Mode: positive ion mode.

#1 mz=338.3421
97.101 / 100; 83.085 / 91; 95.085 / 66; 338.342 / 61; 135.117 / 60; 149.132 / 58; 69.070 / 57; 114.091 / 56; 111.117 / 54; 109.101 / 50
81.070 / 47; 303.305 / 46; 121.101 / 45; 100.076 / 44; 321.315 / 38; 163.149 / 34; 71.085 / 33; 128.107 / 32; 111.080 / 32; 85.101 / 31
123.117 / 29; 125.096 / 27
[M+H]+ of FA 22:1 amide, C22H43NO; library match, given at the level the spectrum supports. Elutes at 22.3 min.
Fragment ions: m/z 69.070 C5H9+ | m/z 71.085 C5H11+ | m/z 81.070 C6H9+ | m/z 83.085 C6H11+ | m/z 85.101 C6H13+ | m/z 95.085 C7H11+ | m/z 97.101 C7H13+ | m/z 100.076 C5H10NO+ | m/z 109.101 C8H13+ | m/z 111.080 C7H11O+ | m/z 111.117 C8H15+ | m/z 114.091 C6H12NO+ | m/z 121.101 C9H13+ | m/z 123.117 C9H15+ | m/z 125.096 C8H13O+ | m/z 128.107 C7H14NO+ | m/z 135.117 C10H15+ | m/z 149.132 C11H17+ | m/z 163.149 C12H19+ | m/z 303.305 C22H39+ | m/z 321.315 C22H41O+ | m/z 338.342 precursor

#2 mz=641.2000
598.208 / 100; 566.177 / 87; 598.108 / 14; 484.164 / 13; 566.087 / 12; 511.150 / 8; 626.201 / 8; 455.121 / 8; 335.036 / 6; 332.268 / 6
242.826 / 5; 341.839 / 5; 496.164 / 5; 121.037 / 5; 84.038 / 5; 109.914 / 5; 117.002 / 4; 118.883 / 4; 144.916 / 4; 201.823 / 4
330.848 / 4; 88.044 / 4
No annotation. Elutes at 22.8 min.

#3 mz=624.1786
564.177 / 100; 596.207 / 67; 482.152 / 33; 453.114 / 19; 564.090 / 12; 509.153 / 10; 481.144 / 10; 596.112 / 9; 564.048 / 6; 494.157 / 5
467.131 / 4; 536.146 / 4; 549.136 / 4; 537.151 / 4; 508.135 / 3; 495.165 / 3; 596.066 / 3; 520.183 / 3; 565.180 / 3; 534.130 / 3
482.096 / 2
Unknown. Elutes at 22.1 min.

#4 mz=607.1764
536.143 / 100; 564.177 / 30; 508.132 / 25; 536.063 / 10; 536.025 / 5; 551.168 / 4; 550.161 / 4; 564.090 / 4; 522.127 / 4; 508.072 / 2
Not annotated. Elutes at 22.3 min.

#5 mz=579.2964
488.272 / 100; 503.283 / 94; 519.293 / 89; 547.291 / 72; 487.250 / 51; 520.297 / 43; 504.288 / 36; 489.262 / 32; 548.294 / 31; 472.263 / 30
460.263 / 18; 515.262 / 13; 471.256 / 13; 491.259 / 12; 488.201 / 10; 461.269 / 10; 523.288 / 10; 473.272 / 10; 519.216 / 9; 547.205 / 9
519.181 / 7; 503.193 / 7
Unassigned. Elutes at 21.9 min.

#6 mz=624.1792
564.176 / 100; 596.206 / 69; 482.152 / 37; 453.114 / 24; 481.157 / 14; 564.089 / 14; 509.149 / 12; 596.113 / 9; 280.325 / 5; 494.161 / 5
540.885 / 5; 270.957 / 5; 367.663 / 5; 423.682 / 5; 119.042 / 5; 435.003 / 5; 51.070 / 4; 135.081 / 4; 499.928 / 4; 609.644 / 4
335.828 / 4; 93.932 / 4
Not annotated. Elutes at 22.1 min.

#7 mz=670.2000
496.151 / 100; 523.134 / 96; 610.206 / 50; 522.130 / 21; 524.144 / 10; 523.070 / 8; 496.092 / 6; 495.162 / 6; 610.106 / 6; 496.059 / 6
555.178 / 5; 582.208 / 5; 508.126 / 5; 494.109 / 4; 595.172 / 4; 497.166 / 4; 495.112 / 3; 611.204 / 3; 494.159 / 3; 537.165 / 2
Unknown. Elutes at 22.1 min.

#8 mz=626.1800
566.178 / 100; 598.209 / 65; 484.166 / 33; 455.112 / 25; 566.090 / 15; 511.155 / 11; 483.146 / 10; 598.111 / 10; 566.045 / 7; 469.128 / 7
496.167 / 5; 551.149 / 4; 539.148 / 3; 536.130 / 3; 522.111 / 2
No confident match or formula. Elutes at 22.1 min.

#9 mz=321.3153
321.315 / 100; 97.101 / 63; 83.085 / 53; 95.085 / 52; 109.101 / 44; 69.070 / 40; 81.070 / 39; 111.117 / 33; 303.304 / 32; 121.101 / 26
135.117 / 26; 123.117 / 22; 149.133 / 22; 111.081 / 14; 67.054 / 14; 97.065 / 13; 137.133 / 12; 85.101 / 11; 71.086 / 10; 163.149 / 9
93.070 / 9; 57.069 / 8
Composition C22H41O+; not identified further. Elutes at 22.2 min.
Fragment ions: m/z 57.069 C4H9+ | m/z 67.054 C5H7+ | m/z 69.070 C5H9+ | m/z 71.086 C5H11+ | m/z 81.070 C6H9+ | m/z 83.085 C6H11+ | m/z 85.101 C6H13+ | m/z 93.070 C7H9+ | m/z 95.085 C7H11+ | m/z 97.065 C6H9O+ | m/z 97.101 C7H13+ | m/z 109.101 C8H13+ | m/z 111.081 C7H11O+ | m/z 111.117 C8H15+ | m/z 121.101 C9H13+ | m/z 123.117 C9H15+ | m/z 135.117 C10H15+ | m/z 137.133 C10H17+ | m/z 149.133 C11H17+ | m/z 163.149 C12H19+ | m/z 303.304 C22H39+ | m/z 321.315 precursor

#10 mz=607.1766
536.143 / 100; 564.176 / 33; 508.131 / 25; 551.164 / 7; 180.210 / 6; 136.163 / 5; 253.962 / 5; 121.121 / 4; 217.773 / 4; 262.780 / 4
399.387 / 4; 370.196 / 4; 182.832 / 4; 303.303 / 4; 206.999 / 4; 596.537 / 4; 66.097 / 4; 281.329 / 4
No confident match or formula. Elutes at 22.5 min.

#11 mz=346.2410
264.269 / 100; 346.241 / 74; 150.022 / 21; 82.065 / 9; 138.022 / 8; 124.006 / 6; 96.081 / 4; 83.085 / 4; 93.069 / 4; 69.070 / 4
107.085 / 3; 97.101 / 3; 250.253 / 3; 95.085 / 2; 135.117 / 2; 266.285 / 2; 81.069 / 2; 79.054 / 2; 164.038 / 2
Composition C18H36NO3S+; not identified further. Elutes at 22.4 min.
Fragment ions: m/z 82.065 C5H8N+ | m/z 83.085 C6H11+ | m/z 96.081 C6H10N+ | m/z 124.006 C2H6NO3S+ | m/z 138.022 C3H8NO3S+ | m/z 150.022 C4H8NO3S+ | m/z 264.269 C18H34N+ | m/z 346.241 precursor

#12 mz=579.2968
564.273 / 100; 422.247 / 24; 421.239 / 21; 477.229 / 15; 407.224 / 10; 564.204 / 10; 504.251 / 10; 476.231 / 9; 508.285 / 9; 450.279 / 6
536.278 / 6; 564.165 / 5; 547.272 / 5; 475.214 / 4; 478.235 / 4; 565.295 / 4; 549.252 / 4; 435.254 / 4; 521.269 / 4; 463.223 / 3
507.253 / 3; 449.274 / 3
C35H39N4O4+; most likely C35H38N4O4 as [M+H]+. No structure assigned. Elutes at 22.5 min.
Possible structures for C35H38N4O4 [M+H]+ (probability): CCC1=C(C)C2=NC1=CC1=C(C)C3=C(O)CC(=C4NC(=C(C)C5=NC(=C2)C(C(C)=O)=C5C)C(C)C4CCC(=O)OC)C3=N1: 0.12 | CCC(O)=C1C2=NC(=C1C)C=C1NC(=C3CC(=O)C4=C(C)C(=CC5=NC(=C2)C(C)=C5CC)N=C34)C(CCC(=O)OC)C1C: 0.06 | something else: 0.82
Fragment ions: m/z 407.224 C29H29NO+• | m/z 421.239 C28H29N4+ | m/z 422.247 C30H32NO+ | m/z 450.279 C32H36NO+ | m/z 477.229 C30H29N4O2+ | m/z 508.285 C34H38NO3+ | m/z 547.272 C34H35N4O3+ | m/z 564.273 C34H36N4O4+•

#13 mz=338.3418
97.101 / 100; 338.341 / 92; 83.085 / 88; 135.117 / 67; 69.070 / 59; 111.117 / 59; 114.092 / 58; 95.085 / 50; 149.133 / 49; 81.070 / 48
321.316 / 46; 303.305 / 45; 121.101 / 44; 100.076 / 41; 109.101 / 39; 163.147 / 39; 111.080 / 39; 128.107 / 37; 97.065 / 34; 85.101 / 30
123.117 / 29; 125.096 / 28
FA 22:1 amide, C22H43NO, [M+H]+ (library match). The chain is known only by its carbons and double bonds. Elutes at 22.4 min.
Fragment ions: m/z 69.070 C5H9+ | m/z 81.070 C6H9+ | m/z 83.085 C6H11+ | m/z 85.101 C6H13+ | m/z 95.085 C7H11+ | m/z 97.065 C6H9O+ | m/z 97.101 C7H13+ | m/z 100.076 C5H10NO+ | m/z 109.101 C8H13+ | m/z 111.080 C7H11O+ | m/z 111.117 C8H15+ | m/z 114.092 C6H12NO+ | m/z 121.101 C9H13+ | m/z 123.117 C9H15+ | m/z 125.096 C8H13O+ | m/z 128.107 C7H14NO+ | m/z 135.117 C10H15+ | m/z 149.133 C11H17+ | m/z 163.147 C12H19+ | m/z 303.305 C22H39+ | m/z 338.341 precursor

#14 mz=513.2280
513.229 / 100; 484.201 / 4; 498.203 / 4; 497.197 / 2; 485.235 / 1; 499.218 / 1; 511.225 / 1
No annotation. Elutes at 21.9 min.

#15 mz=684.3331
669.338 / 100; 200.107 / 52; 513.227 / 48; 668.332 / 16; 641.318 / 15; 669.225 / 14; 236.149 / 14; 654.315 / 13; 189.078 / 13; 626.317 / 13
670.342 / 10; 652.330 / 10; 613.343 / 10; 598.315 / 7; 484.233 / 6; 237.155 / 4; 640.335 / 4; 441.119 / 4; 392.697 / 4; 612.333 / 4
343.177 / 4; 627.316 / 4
Unassigned. Elutes at 22.7 min.

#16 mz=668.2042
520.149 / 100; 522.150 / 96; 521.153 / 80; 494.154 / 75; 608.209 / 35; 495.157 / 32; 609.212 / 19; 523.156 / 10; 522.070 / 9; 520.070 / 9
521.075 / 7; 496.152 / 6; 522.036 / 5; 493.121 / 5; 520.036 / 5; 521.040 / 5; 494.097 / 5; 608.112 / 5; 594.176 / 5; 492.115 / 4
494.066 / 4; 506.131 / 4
Unknown. Elutes at 22.0 min.

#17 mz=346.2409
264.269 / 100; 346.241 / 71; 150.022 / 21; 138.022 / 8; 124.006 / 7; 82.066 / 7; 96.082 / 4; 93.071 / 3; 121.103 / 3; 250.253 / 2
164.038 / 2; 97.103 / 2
Composition C18H36NO3S+; not identified further. Elutes at 22.7 min.
Fragment ions: m/z 124.006 C2H6NO3S+ | m/z 138.022 C3H8NO3S+ | m/z 150.022 C4H8NO3S+ | m/z 264.269 C18H34N+ | m/z 346.241 precursor

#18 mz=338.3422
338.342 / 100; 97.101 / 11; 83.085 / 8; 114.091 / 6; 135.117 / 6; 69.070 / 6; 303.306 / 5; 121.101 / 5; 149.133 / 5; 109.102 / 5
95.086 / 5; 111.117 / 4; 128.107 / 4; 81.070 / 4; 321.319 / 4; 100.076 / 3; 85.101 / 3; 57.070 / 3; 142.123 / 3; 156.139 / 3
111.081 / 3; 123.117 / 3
Level 3: C22H43NO | [M+H]+ | FA 22:1 amide or isomer. Elutes at 22.7 min.
Fragment ions: m/z 57.070 C4H9+ | m/z 69.070 C5H9+ | m/z 81.070 C6H9+ | m/z 83.085 C6H11+ | m/z 85.101 C6H13+ | m/z 95.086 C7H11+ | m/z 97.101 C7H13+ | m/z 100.076 C5H10NO+ | m/z 109.102 C8H13+ | m/z 111.081 C7H11O+ | m/z 111.117 C8H15+ | m/z 114.091 C6H12NO+ | m/z 121.101 C9H13+ | m/z 123.117 C9H15+ | m/z 128.107 C7H14NO+ | m/z 135.117 C10H15+ | m/z 142.123 C8H16NO+ | m/z 149.133 C11H17+ | m/z 156.139 C9H18NO+ | m/z 338.342 precursor

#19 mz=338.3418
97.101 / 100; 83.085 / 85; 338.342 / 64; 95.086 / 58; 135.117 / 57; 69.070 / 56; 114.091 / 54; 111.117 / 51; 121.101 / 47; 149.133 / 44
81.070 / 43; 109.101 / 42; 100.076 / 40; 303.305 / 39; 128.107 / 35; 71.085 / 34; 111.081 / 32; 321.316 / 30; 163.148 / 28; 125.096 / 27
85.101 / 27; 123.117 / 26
[M+H]+ of FA 22:1 amide, C22H43NO; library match, given at the level the spectrum supports. Double-bond position and branching are not determined. Elutes at 22.1 min.
Fragment ions: m/z 69.070 C5H9+ | m/z 71.085 C5H11+ | m/z 81.070 C6H9+ | m/z 83.085 C6H11+ | m/z 85.101 C6H13+ | m/z 95.086 C7H11+ | m/z 97.101 C7H13+ | m/z 100.076 C5H10NO+ | m/z 109.101 C8H13+ | m/z 111.081 C7H11O+ | m/z 111.117 C8H15+ | m/z 114.091 C6H12NO+ | m/z 121.101 C9H13+ | m/z 123.117 C9H15+ | m/z 125.096 C8H13O+ | m/z 128.107 C7H14NO+ | m/z 135.117 C10H15+ | m/z 149.133 C11H17+ | m/z 163.148 C12H19+ | m/z 303.305 C22H39+ | m/z 321.316 C22H41O+ | m/z 338.342 precursor

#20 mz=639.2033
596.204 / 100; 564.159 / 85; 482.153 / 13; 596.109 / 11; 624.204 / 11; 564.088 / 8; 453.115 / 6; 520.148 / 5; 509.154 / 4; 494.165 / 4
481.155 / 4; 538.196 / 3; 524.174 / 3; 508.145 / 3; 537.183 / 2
Unassigned. Elutes at 22.8 min.

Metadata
Source given for the study: environmental samples
Instrument: Q Exactive
Preparation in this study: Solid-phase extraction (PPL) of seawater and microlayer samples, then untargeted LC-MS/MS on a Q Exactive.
This injection: material: total organic matter; setting: seaspray mesocosm; extract: solid-phase extraction (PPL)
Data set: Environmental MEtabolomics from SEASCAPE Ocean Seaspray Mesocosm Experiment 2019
